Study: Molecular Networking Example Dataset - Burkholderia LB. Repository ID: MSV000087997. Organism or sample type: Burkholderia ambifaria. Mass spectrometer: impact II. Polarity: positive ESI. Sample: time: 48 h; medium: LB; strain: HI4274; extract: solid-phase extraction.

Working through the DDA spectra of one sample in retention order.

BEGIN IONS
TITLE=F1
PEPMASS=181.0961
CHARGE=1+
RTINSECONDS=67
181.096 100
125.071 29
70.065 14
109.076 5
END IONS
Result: Ion formula C9H13N2O2+; adduct and structure open.
Peak formulas, by exact mass: 70.065: C4H8N+ (loss of C5H5NO2); 109.076: C6H9N2+ (loss of C3H4O2); 125.071: C6H9N2O+ (loss of C3H4O); 181.096: precursor

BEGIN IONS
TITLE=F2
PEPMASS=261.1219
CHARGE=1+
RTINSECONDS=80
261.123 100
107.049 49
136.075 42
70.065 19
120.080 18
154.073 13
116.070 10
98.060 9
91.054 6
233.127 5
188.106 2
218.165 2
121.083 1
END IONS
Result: Level 3: C14H16N2O3 | [M+H]+ | cyclo(tyrosyl-prolyl) or isomer | O=C1C(Cc2ccc(O)cc2)N=C(O)C2CCCN12.
Peak formulas, by exact mass: 70.065: C4H8N+ (loss of C10H9NO3); 98.060: C5H8NO+ (loss of C9H9NO2); 107.049: C7H7O+ (loss of C7H10N2O2); 136.075: C8H10NO+ (loss of C6H7NO2); 188.106: C12H14NO+ (loss of C2H3NO2); 233.127: C13H17N2O2+ (loss of CO); 261.123: precursor

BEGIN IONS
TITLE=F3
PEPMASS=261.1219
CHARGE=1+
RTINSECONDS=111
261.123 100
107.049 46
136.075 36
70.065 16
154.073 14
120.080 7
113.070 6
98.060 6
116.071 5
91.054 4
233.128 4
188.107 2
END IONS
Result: [M+H]+ of C14H16N2O3. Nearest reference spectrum cyclo(tyrosyl-prolyl), c1cc(O)ccc1CC1N=C(O)C2CCCN2C1=O; the fit is partial, so an isomer is as likely.
Peak formulas, by exact mass: 70.065: C4H8N+ (loss of C10H9NO3); 98.060: C5H8NO+ (loss of C9H9NO2); 107.049: C7H7O+ (loss of C7H10N2O2); 113.070: C5H9N2O+ (loss of C9H8O2); 136.075: C8H10NO+ (loss of C6H7NO2); 188.107: C12H14NO+ (loss of C2H3NO2); 233.128: C13H17N2O2+ (loss of CO); 261.123: precursor

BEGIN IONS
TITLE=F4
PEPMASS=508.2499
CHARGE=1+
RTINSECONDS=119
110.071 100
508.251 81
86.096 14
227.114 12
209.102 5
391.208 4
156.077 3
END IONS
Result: Ion C22H34N7O7+, likely [M+H]+ of C22H33N7O7; structure open.
Peak formulas, by exact mass: 86.096: C5H12N+; 110.071: C5H8N3+; 508.251: precursor
Chance of each structure for C22H33N7O7 [M+H]+: 0.21 CCC(C)C(NC(=O)CNC(=O)C1CCC(=O)N1)C(=O)NC(Cc1cnc[nH]1)C(=O)NC(C)C(=O)O (in silico); 0.79 not listed

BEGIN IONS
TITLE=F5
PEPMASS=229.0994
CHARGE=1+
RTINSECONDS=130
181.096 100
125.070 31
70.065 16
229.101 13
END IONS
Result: Ion C10H17N2O2S+, likely [M+H]+ of C10H16N2O2S; structure open.
Peak formulas, by exact mass: 70.065: C4H8N+ (loss of C6H9NO2S); 125.070: C6H9N2O+ (loss of C4H8OS); 181.096: C9H13N2O2+ (loss of CH4S); 229.101: precursor
Chance of each structure for C10H16N2O2S [M+H]+: 0.45 cyclo(methionylpropyl), CSCCC1NC(=O)C2CCCN2C1=O; 0.55 not listed

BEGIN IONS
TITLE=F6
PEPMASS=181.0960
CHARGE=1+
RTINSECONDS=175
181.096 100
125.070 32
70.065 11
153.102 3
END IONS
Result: Ion formula C9H13N2O2+; adduct and structure open.
Peak formulas, by exact mass: 70.065: C4H8N+ (loss of C5H5NO2); 125.070: C6H9N2O+ (loss of C3H4O); 153.102: C8H13N2O+ (loss of CO); 181.096: precursor

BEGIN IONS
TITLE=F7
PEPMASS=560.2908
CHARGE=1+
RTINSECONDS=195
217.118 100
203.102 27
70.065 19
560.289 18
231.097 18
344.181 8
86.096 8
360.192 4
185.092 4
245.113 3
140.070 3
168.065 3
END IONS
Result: Ion C24H42N5O10+, likely [M+H]+ of C24H41N5O10; structure open. Class: Polypeptides.
Peak formulas, by exact mass: 70.065: C4H8N+; 86.096: C5H12N+; 203.102: C8H15N2O4+; 217.118: C9H17N2O4+; 231.097: C9H15N2O5+; 344.181: C15H26N3O6+; 560.289: precursor
Chance of each structure for C24H41N5O10 [M+H]+: 0.12 CCC(C)C(NC(=O)C(CCC(=O)O)NC(=O)C(N)C(C)O)C(=O)N1CCCC1C(=O)NC(C(=O)O)C(C)O (in silico); 0.07 CC(C)CC(NC(=O)C(CCC(=O)O)NC(=O)C(N)C(C)O)C(=O)N1CCCC1C(=O)NC(C(=O)O)C(C)O (in silico); 0.81 not listed

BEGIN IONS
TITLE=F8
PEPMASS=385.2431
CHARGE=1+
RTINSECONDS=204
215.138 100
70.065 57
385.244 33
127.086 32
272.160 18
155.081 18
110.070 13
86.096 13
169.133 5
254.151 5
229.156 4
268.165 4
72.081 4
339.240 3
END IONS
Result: Ion C18H33N4O5+, likely [M+H]+ of C18H32N4O5; structure open. Class: Polypeptides.
Peak formulas, by exact mass: 70.065: C4H8N+; 86.096: C5H12N+; 110.070: C5H8N3+; 127.086: C6H11N2O+; 155.081: C7H11N2O2+; 169.133: C9H17N2O+; 215.138: C10H19N2O3+ (loss of C8H14N2O2); 272.160: C12H22N3O4+ (loss of C6H11NO); 385.244: precursor
Chance of each structure for C18H32N4O5 [M+H]+: 0.11 CC(C)CC(N)C(=O)NCC(=O)N1CCCC1C(=O)NC(C(=O)O)C(C)C (in silico); 0.09 CCC(C)C(N)C(=O)NCC(=O)N1CCCC1C(=O)NC(C(=O)O)C(C)C (in silico); 0.80 not listed

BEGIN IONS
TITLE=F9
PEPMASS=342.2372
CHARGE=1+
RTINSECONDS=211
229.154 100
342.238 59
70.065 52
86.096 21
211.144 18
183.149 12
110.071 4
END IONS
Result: [M+H]+ of diprotin A (C17H31N3O4); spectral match. CCC(C)C(N)C(=O)N1CCCC1C(=O)NC(C(=O)O)C(C)CC Stereochemistry is not determined.
Peak formulas, by exact mass: 70.065: C4H8N+; 86.096: C5H12N+; 183.149: C10H19N2O+ (loss of C7H13NO3); 211.144: C11H19N2O2+ (loss of C6H13NO2); 229.154: C11H21N2O3+ (loss of C6H11NO); 342.238: precursor

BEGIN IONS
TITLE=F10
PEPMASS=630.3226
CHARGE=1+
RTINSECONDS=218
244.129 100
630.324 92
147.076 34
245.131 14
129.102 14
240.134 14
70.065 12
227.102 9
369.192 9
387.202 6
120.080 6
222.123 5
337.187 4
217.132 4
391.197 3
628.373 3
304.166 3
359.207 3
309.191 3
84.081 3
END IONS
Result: Ion C30H44N7O8+, likely [M+H]+ of C30H43N7O8; structure open.
Peak formulas, by exact mass: 70.065: C4H8N+; 120.080: C8H10N+; 129.102: C6H13N2O+; 147.076: C5H11N2O3+; 222.123: C11H16N3O2+; 240.134: C11H18N3O3+; 630.324: precursor
Chance of each structure for C30H43N7O8 [M+H]+: 0.23 NCCCCC(NC(=O)C1CCC(=O)N1)C(=O)NC(Cc1ccccc1)C(=O)N1CCCC1C(=O)NC(CCC(N)=O)C(=O)O (in silico); 0.77 not listed

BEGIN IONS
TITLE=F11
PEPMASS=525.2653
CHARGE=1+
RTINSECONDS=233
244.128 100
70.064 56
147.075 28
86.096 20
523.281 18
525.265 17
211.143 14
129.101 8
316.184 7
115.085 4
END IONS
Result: Ion C23H37N6O8+, likely [M+H]+ of C23H36N6O8; structure open. Class: Polypeptides.
Peak formulas, by exact mass: 70.064: C4H8N+; 86.096: C5H12N+; 115.085: C5H11N2O+; 129.101: C6H13N2O+; 147.075: C5H11N2O3+; 211.143: C11H19N2O2+; 244.128: C10H18N3O4+; 525.265: precursor
Chance of each structure for C23H36N6O8 [M+H]+: 0.09 CC(C)CC(NC(=O)CNC(=O)C1CCC(=O)N1)C(=O)N1CCCC1C(=O)NC(CCC(N)=O)C(=O)O (in silico); 0.04 CCC(C)C(NC(=O)CNC(=O)C1CCC(=O)N1)C(=O)N1CCCC1C(=O)NC(CCC(N)=O)C(=O)O (in silico); 0.87 not listed

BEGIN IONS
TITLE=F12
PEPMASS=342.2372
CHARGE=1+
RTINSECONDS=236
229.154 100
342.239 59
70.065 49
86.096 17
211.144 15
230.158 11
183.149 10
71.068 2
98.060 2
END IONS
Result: C17H31N3O4, seen as [M+H]+. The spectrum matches diprotin A, C1CC(C(=O)NC(C(=O)O)C(C)CC)N(C(=O)C(N)C(C)CC)C1 (MSI level 2). Regioisomers cannot be ruled out by MS2.
Peak formulas, by exact mass: 70.065: C4H8N+; 86.096: C5H12N+; 98.060: C5H8NO+; 183.149: C10H19N2O+ (loss of C7H13NO3); 211.144: C11H19N2O2+ (loss of C6H13NO2); 229.154: C11H21N2O3+ (loss of C6H11NO); 342.239: precursor

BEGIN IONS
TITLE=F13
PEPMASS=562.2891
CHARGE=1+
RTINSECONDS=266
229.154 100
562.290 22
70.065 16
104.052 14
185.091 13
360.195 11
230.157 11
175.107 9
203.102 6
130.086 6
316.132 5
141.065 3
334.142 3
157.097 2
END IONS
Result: Ion C24H44N5O8S+, likely [M+H]+ of C24H43N5O8S; structure open.
Peak formulas, by exact mass: 70.065: C4H8N+; 104.052: C4H10NS+; 130.086: C6H12NO2+; 175.107: C7H15N2O3+; 185.091: C8H13N2O3+; 203.102: C8H15N2O4+; 229.154: C11H21N2O3+; 316.132: C13H22N3O4S+; 562.290: precursor
Chance of each structure for C24H43N5O8S [M+H]+: 0.07 CSCCC(NC(=O)C(NC(=O)C(N)C(C)O)C(C)O)C(=O)N1CCCC1C(=O)NC(CC(C)C)C(=O)O (in silico); 0.05 CCC(C)C(NC(=O)C1CCCN1C(=O)C(CCSC)NC(=O)C(NC(=O)C(N)C(C)O)C(C)O)C(=O)O (in silico); 0.88 not listed

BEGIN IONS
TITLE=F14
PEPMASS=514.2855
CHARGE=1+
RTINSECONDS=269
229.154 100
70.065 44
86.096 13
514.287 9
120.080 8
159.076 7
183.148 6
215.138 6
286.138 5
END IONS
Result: Ion C23H40N5O8+, likely [M+H]+ of C23H39N5O8; structure open.
Peak formulas, by exact mass: 70.065: C4H8N+; 86.096: C5H12N+; 120.080: C8H10N+; 159.076: C6H11N2O3+; 183.148: C10H19N2O+; 215.138: C10H19N2O3+; 229.154: C11H21N2O3+; 286.138: C12H20N3O5+; 514.287: precursor

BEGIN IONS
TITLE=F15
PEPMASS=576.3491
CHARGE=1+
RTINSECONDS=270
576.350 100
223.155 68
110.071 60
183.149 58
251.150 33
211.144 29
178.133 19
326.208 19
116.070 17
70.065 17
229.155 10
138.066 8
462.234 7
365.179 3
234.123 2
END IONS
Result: Ion C28H46N7O6+, likely [M+H]+ of C28H45N7O6; structure open.
Peak formulas, by exact mass: 70.065: C4H8N+; 110.071: C5H8N3+; 116.070: C5H10NO2+; 138.066: C6H8N3O+; 178.133: C10H16N3+; 183.149: C10H19N2O+; 211.144: C11H19N2O2+; 229.155: C11H21N2O3+; 365.179: C17H25N4O5+; 462.234: C22H32N5O6+ (loss of C6H14N2); 576.350: precursor
Chance of each structure for C28H45N7O6 [M+H]+: 0.30 CC(C)CC(NC(=O)C1CCCN1C(=O)C(CC(C)C)NC(=O)C(N)Cc1cnc[nH]1)C(=O)N1CCCC1C(=O)O; 0.04 CC(C)CC(N)C(=O)NC(Cc1cnc[nH]1)C(=O)N1CCCC1C(=O)NC(CC(C)C)C(=O)N1CCCC1C(=O)O (in silico); 0.66 not listed

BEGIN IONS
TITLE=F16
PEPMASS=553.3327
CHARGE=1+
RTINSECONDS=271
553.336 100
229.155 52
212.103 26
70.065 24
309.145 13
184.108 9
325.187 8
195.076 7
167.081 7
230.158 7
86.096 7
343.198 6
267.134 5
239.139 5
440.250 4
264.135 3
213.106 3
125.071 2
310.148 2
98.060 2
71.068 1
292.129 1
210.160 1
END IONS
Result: Ion C26H45N6O7+, likely [M+H]+ of C26H44N6O7; structure open.
Peak formulas, by exact mass: 70.065: C4H8N+; 86.096: C5H12N+; 125.071: C6H9N2O+; 167.081: C8H11N2O2+; 184.108: C8H14N3O2+; 195.076: C9H11N2O3+; 212.103: C9H14N3O3+; 229.155: C11H21N2O3+; 239.139: C12H19N2O3+; 264.135: C13H18N3O3+; 309.145: C15H21N2O5+; 325.187: C15H25N4O4+; 553.336: precursor

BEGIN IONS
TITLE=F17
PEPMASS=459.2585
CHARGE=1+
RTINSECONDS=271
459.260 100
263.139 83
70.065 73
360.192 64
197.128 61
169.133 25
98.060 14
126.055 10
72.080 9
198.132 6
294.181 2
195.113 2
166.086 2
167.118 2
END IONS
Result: Ion C24H35N4O5+, likely [M+H]+ of C24H34N4O5; structure open.
Peak formulas, by exact mass: 70.065: C4H8N+; 72.080: C4H10N+; 98.060: C5H8NO+; 126.055: C6H8NO2+; 169.133: C9H17N2O+; 197.128: C10H17N2O2+; 263.139: C14H19N2O3+ (loss of C10H16N2O2); 360.192: C19H26N3O4+ (loss of C5H9NO); 459.260: precursor
Chance of each structure for C24H34N4O5 [M+H]+: 0.22 CC(C)C(N)C(=O)N1CCCC1C(=O)N1CCCC1C(=O)NC(Cc1ccccc1)C(=O)O (in silico); 0.78 not listed

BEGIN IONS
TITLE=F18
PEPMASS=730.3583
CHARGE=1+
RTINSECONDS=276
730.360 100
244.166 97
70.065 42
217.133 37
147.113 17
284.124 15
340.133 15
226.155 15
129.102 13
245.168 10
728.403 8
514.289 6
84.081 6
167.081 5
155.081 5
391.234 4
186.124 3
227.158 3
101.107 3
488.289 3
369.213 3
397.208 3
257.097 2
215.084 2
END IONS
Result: Ion C35H52N7O8S+, likely [M+H]+ of C35H51N7O8S; structure open. Class: Carboxylic acids and derivatives.
Peak formulas, by exact mass: 70.065: C4H8N+; 84.081: C5H10N+; 129.102: C6H13N2O+; 147.113: C6H15N2O2+; 155.081: C7H11N2O2+; 167.081: C8H11N2O2+; 217.133: C13H17N2O+; 226.155: C11H20N3O2+; 244.166: C11H22N3O3+; 730.360: precursor

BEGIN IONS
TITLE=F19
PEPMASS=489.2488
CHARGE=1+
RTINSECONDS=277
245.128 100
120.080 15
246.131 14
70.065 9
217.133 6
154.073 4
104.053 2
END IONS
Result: Ion formula C28H33N4O4+; adduct and structure open.
Peak formulas, by exact mass: 70.065: C4H8N+; 120.080: C8H10N+; 217.133: C13H17N2O+; 245.128: C14H17N2O2+

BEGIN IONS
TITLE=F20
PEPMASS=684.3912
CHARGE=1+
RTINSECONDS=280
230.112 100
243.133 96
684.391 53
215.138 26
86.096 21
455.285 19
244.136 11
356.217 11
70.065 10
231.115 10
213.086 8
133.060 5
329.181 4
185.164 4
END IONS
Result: Ion C31H54N7O10+, likely [M+H]+ of C31H53N7O10; structure open.
Peak formulas, by exact mass: 70.065: C4H8N+; 86.096: C5H12N+; 133.060: C4H9N2O3+; 215.138: C10H19N2O3+; 684.391: precursor
